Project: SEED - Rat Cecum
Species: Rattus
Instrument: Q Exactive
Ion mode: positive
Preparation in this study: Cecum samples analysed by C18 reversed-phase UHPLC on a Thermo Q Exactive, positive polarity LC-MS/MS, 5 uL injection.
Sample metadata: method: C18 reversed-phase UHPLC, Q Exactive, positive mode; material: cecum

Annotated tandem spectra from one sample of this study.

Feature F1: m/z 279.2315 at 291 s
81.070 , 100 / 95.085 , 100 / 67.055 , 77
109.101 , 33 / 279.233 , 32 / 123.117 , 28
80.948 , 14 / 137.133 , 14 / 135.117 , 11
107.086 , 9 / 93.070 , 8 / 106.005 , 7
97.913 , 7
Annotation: Composition C18H31O2+; not identified further. Likely class: Fatty Acyls.
Assigned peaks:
  279.233 = C18H31O2+ (precursor)
  137.133 = C10H17+
  135.117 = C10H15+
  123.117 = C9H15+
  109.101 = C8H13+
  107.086 = C8H11+
  95.085 = C7H11+
  93.070 = C7H9+
  81.070 = C6H9+
  67.055 = C5H7+

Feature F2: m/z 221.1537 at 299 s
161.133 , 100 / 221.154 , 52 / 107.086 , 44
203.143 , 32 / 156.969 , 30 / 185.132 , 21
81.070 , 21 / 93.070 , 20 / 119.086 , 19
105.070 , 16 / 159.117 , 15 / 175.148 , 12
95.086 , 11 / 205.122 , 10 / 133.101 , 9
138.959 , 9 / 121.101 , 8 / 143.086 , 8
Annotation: C14H21O2+; most likely C14H20O2 as [M+H]+. No structure assigned.
Assigned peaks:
  221.154 = C14H21O2+ (precursor)
  205.122 = C13H17O2+
  203.143 = C14H19O+
  185.132 = C14H17+
  175.148 = C13H19+
  161.133 = C12H17+
  159.117 = C12H15+
  143.086 = C11H11+
  133.101 = C10H13+
  121.101 = C9H13+
  119.086 = C9H11+
  107.086 = C8H11+
  105.070 = C8H9+
  95.086 = C7H11+
  93.070 = C7H9+
  81.070 = C6H9+

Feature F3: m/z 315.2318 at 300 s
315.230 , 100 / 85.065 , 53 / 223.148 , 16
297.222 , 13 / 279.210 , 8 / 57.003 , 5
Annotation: Tentative composition C21H31O2+. Likely class: Steroids and steroid derivatives.
Candidates, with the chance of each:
  CC(=O)C1CCC2C3CCC4CC(=O)CCC4(C)C3=CCC12C as [M+H]+, p=22%
  Alfaxalone, CC(=O)C1CCC2C3CCC4CC(O)CCC4(C)C3C(=O)CC12C as [M+H-H2O]+, p=4%
  something else, p=74%
Assigned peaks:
  315.230 = C21H31O2+ (precursor)
  297.222 = C21H29O+
  279.210 = C21H27+
  85.065 = C5H9O+

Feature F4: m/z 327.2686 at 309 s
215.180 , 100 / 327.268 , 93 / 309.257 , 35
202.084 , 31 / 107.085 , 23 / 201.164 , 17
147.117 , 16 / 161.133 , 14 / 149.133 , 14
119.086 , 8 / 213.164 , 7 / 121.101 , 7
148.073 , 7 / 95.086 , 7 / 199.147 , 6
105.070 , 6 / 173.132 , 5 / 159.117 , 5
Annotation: Composition C23H35O+; not identified further. Likely class: Steroids and steroid derivatives.
Candidates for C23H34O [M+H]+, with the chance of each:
  C=C1C=CCC23CCC4C(CCC5CC(O)CCC54C)C2CCC13, p=7%
  C#CC(C)C1CCC2C3CC=C4CC(O)CCC4(C)C3CCC12C, p=6%
  CC1CC(O)CC2CCC3=C4CCC5CCCCC5C4=CCC3C12, p=3%
  something else, p=84%
Assigned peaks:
  327.268 = C23H35O+ (precursor)
  309.257 = C23H33+
  215.180 = C16H23+
  213.164 = C16H21+
  201.164 = C15H21+
  199.147 = C15H19+
  173.132 = C13H17+
  161.133 = C12H17+
  159.117 = C12H15+
  149.133 = C11H17+
  147.117 = C11H15+
  121.101 = C9H13+
  119.086 = C9H11+
  107.085 = C8H11+
  105.070 = C8H9+
  95.086 = C7H11+

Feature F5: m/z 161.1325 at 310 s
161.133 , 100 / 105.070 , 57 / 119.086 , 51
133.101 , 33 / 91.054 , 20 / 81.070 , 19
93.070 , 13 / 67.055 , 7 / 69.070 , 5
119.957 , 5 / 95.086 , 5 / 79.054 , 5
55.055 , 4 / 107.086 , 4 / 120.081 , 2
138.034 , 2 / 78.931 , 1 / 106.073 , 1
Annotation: Composition C12H17+; not identified further.
Assigned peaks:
  161.133 = C12H17+ (precursor)
  133.101 = C10H13+
  119.086 = C9H11+
  107.086 = C8H11+
  105.070 = C8H9+
  95.086 = C7H11+
  93.070 = C7H9+
  91.054 = C7H7+
  81.070 = C6H9+
  79.054 = C6H7+
  69.070 = C5H9+
  67.055 = C5H7+
  55.055 = C4H7+

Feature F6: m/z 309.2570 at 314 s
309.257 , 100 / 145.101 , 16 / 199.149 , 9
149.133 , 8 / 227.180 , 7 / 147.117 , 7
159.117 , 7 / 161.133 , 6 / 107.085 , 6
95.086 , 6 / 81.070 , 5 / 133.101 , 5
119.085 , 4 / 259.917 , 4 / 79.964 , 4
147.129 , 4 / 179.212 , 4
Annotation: Composition C23H33+; not identified further.
Assigned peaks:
  309.257 = C23H33+ (precursor)
  227.180 = C17H23+
  199.149 = C15H19+
  161.133 = C12H17+
  159.117 = C12H15+
  149.133 = C11H17+
  147.117 = C11H15+
  145.101 = C11H13+
  133.101 = C10H13+
  119.085 = C9H11+
  107.085 = C8H11+
  95.086 = C7H11+
  81.070 = C6H9+

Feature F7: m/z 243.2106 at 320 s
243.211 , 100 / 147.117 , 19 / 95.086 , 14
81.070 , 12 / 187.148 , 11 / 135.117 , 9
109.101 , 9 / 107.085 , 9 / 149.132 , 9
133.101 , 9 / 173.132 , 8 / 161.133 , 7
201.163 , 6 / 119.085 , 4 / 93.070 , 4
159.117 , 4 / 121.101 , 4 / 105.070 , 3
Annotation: Composition C18H27+; not identified further.
Assigned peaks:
  243.211 = C18H27+ (precursor)
  187.148 = C14H19+
  173.132 = C13H17+
  161.133 = C12H17+
  159.117 = C12H15+
  149.132 = C11H17+
  147.117 = C11H15+
  135.117 = C10H15+
  133.101 = C10H13+
  121.101 = C9H13+
  119.085 = C9H11+
  109.101 = C8H13+
  107.085 = C8H11+
  105.070 = C8H9+
  95.086 = C7H11+
  93.070 = C7H9+
  81.070 = C6H9+

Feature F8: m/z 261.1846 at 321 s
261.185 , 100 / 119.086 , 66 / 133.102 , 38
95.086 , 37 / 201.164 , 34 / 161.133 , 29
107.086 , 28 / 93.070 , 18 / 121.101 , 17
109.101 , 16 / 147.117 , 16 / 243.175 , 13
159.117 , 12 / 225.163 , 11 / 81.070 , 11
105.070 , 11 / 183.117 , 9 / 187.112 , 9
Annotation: Composition C17H25O2+; not identified further.
Assigned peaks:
  261.185 = C17H25O2+ (precursor)
  243.175 = C17H23O+
  225.163 = C17H21+
  201.164 = C15H21+
  187.112 = C13H15O+
  183.117 = C14H15+
  161.133 = C12H17+
  159.117 = C12H15+
  147.117 = C11H15+
  133.102 = C10H13+
  121.101 = C9H13+
  119.086 = C9H11+
  109.101 = C8H13+
  107.086 = C8H11+
  105.070 = C8H9+
  95.086 = C7H11+
  93.070 = C7H9+
  81.070 = C6H9+

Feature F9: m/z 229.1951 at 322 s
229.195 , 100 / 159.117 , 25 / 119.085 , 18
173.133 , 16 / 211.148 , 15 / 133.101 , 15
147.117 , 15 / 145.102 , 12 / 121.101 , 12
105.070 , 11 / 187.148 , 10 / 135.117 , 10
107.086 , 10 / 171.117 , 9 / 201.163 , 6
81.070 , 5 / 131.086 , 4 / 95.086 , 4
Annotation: Composition C17H25+; not identified further.
Assigned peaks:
  229.195 = C17H25+ (precursor)
  201.163 = C15H21+
  187.148 = C14H19+
  173.133 = C13H17+
  171.117 = C13H15+
  159.117 = C12H15+
  147.117 = C11H15+
  145.102 = C11H13+
  135.117 = C10H15+
  133.101 = C10H13+
  131.086 = C10H11+
  121.101 = C9H13+
  119.085 = C9H11+
  107.086 = C8H11+
  105.070 = C8H9+
  95.086 = C7H11+
  81.070 = C6H9+

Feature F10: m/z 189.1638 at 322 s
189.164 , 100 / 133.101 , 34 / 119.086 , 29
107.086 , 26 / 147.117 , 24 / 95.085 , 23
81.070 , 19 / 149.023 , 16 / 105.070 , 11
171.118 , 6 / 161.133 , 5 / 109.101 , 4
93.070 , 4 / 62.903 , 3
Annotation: Composition C14H21+; not identified further.
Assigned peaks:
  189.164 = C14H21+ (precursor)
  161.133 = C12H17+
  147.117 = C11H15+
  133.101 = C10H13+
  119.086 = C9H11+
  109.101 = C8H13+
  107.086 = C8H11+
  105.070 = C8H9+
  95.085 = C7H11+
  93.070 = C7H9+
  81.070 = C6H9+

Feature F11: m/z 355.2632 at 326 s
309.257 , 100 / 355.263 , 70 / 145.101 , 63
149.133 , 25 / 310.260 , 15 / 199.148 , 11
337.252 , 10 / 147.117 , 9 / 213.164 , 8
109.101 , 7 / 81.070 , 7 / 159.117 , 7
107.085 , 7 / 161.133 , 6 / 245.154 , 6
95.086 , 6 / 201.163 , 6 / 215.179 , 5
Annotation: Composition C24H35O2+; not identified further. Likely class: Steroids and steroid derivatives.
Assigned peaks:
  355.263 = C24H35O2+ (precursor)
  337.252 = C24H33O+
  309.257 = C23H33+
  245.154 = C16H21O2+
  215.179 = C16H23+
  213.164 = C16H21+
  201.163 = C15H21+
  199.148 = C15H19+
  161.133 = C12H17+
  159.117 = C12H15+
  149.133 = C11H17+
  147.117 = C11H15+
  145.101 = C11H13+
  109.101 = C8H13+
  107.085 = C8H11+
  95.086 = C7H11+
  81.070 = C6H9+

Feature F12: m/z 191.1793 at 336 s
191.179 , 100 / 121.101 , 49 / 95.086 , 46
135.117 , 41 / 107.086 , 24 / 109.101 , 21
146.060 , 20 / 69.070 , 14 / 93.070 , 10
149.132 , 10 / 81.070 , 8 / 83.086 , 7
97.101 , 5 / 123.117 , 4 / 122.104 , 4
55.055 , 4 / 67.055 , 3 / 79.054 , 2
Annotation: Composition C14H23+; not identified further.
Assigned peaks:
  191.179 = C14H23+ (precursor)
  149.132 = C11H17+
  135.117 = C10H15+
  123.117 = C9H15+
  121.101 = C9H13+
  109.101 = C8H13+
  107.086 = C8H11+
  97.101 = C7H13+
  95.086 = C7H11+
  93.070 = C7H9+
  83.086 = C6H11+
  81.070 = C6H9+
  69.070 = C5H9+
  67.055 = C5H7+
  55.055 = C4H7+

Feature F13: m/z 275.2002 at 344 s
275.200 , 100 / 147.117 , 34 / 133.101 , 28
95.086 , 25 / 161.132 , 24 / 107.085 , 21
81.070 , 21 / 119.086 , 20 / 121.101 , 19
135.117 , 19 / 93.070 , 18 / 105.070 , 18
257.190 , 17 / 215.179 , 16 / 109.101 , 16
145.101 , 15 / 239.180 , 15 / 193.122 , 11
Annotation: Composition C18H27O2+; not identified further. Likely class: Fatty Acyls.
Assigned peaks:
  275.200 = C18H27O2+ (precursor)
  257.190 = C18H25O+
  239.180 = C18H23+
  215.179 = C16H23+
  193.122 = C12H17O2+
  161.132 = C12H17+
  147.117 = C11H15+
  145.101 = C11H13+
  135.117 = C10H15+
  133.101 = C10H13+
  121.101 = C9H13+
  119.086 = C9H11+
  109.101 = C8H13+
  107.085 = C8H11+
  105.070 = C8H9+
  95.086 = C7H11+
  93.070 = C7H9+
  81.070 = C6H9+

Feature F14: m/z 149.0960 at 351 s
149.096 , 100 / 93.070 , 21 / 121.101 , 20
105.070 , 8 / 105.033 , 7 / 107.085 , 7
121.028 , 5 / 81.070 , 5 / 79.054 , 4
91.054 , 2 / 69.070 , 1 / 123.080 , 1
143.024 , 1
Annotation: C10H13O+; most likely C10H12O as [M+H]+. No structure assigned.
Candidates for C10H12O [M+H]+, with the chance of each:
  Mesitaldehyde, Cc1cc(C)c(C=O)c(C)c1, p=11%
  Cuminaldehyde, CC(C)c1ccc(C=O)cc1, p=3%
  2,4,5-trimethylbenzaldehyde, Cc1cc(C)c(C=O)cc1C, p=3%
  something else, p=83%
Assigned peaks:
  149.096 = C10H13O+ (precursor)
  123.080 = C8H11O+
  121.101 = C9H13+
  107.085 = C8H11+
  105.070 = C8H9+
  105.033 = C7H5O+
  93.070 = C7H9+
  91.054 = C7H7+
  81.070 = C6H9+
  79.054 = C6H7+
  69.070 = C5H9+

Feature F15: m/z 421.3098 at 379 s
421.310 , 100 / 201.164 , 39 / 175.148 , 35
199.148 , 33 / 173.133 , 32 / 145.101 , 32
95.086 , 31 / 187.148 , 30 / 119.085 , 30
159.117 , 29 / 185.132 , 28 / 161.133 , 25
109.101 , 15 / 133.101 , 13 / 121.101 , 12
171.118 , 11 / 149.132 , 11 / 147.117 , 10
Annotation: Composition C29H41O2+; not identified further.
Assigned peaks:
  421.310 = C29H41O2+ (precursor)
  201.164 = C15H21+
  199.148 = C15H19+
  187.148 = C14H19+
  185.132 = C14H17+
  175.148 = C13H19+
  173.133 = C13H17+
  171.118 = C13H15+
  161.133 = C12H17+
  159.117 = C12H15+
  149.132 = C11H17+
  147.117 = C11H15+
  145.101 = C11H13+
  133.101 = C10H13+
  121.101 = C9H13+
  119.085 = C9H11+
  109.101 = C8H13+
  95.086 = C7H11+

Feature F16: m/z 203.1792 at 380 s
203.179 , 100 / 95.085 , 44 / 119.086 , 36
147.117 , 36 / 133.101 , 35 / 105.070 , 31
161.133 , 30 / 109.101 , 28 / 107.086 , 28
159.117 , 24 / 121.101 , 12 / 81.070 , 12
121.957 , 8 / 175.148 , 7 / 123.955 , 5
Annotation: Composition C15H23+; not identified further.
Assigned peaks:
  203.179 = C15H23+ (precursor)
  175.148 = C13H19+
  161.133 = C12H17+
  159.117 = C12H15+
  147.117 = C11H15+
  133.101 = C10H13+
  121.101 = C9H13+
  119.086 = C9H11+
  109.101 = C8H13+
  107.086 = C8H11+
  105.070 = C8H9+
  95.085 = C7H11+
  81.070 = C6H9+

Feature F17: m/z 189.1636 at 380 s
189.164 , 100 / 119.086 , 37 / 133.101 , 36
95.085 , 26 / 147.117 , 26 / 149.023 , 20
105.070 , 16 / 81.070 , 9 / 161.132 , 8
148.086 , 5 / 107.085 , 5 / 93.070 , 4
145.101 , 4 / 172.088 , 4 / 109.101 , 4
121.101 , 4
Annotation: Composition C14H21+; not identified further.
Assigned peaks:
  189.164 = C14H21+ (precursor)
  161.132 = C12H17+
  147.117 = C11H15+
  145.101 = C11H13+
  133.101 = C10H13+
  121.101 = C9H13+
  119.086 = C9H11+
  109.101 = C8H13+
  107.085 = C8H11+
  105.070 = C8H9+
  95.085 = C7H11+
  93.070 = C7H9+
  81.070 = C6H9+

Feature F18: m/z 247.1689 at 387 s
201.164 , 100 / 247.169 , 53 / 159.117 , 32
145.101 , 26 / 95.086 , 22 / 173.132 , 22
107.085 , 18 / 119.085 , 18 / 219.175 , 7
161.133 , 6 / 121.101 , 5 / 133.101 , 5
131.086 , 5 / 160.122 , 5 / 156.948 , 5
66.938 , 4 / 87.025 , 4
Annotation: Composition C16H23O2+; not identified further.
Assigned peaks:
  247.169 = C16H23O2+ (precursor)
  219.175 = C15H23O+
  201.164 = C15H21+
  173.132 = C13H17+
  161.133 = C12H17+
  159.117 = C12H15+
  145.101 = C11H13+
  133.101 = C10H13+
  131.086 = C10H11+
  121.101 = C9H13+
  119.085 = C9H11+
  107.085 = C8H11+
  95.086 = C7H11+

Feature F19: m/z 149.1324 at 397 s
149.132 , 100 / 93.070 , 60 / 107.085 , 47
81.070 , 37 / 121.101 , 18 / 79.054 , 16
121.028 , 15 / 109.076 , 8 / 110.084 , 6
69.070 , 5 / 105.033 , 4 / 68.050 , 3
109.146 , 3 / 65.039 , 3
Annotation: Composition C11H17+; not identified further.
Assigned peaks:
  149.132 = C11H17+ (precursor)
  121.101 = C9H13+
  107.085 = C8H11+
  93.070 = C7H9+
  81.070 = C6H9+
  79.054 = C6H7+
  69.070 = C5H9+
  65.039 = C5H5+

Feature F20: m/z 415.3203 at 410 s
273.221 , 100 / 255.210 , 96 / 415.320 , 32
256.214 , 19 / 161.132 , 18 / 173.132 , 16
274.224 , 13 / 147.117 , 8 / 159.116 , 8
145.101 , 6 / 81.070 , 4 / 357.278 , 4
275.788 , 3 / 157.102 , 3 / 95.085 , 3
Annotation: Composition C27H43O3+; not identified further.
Assigned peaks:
  415.320 = C27H43O3+ (precursor)
  273.221 = C19H29O+
  255.210 = C19H27+
  173.132 = C13H17+
  161.132 = C12H17+
  159.116 = C12H15+
  147.117 = C11H15+
  145.101 = C11H13+
  81.070 = C6H9+
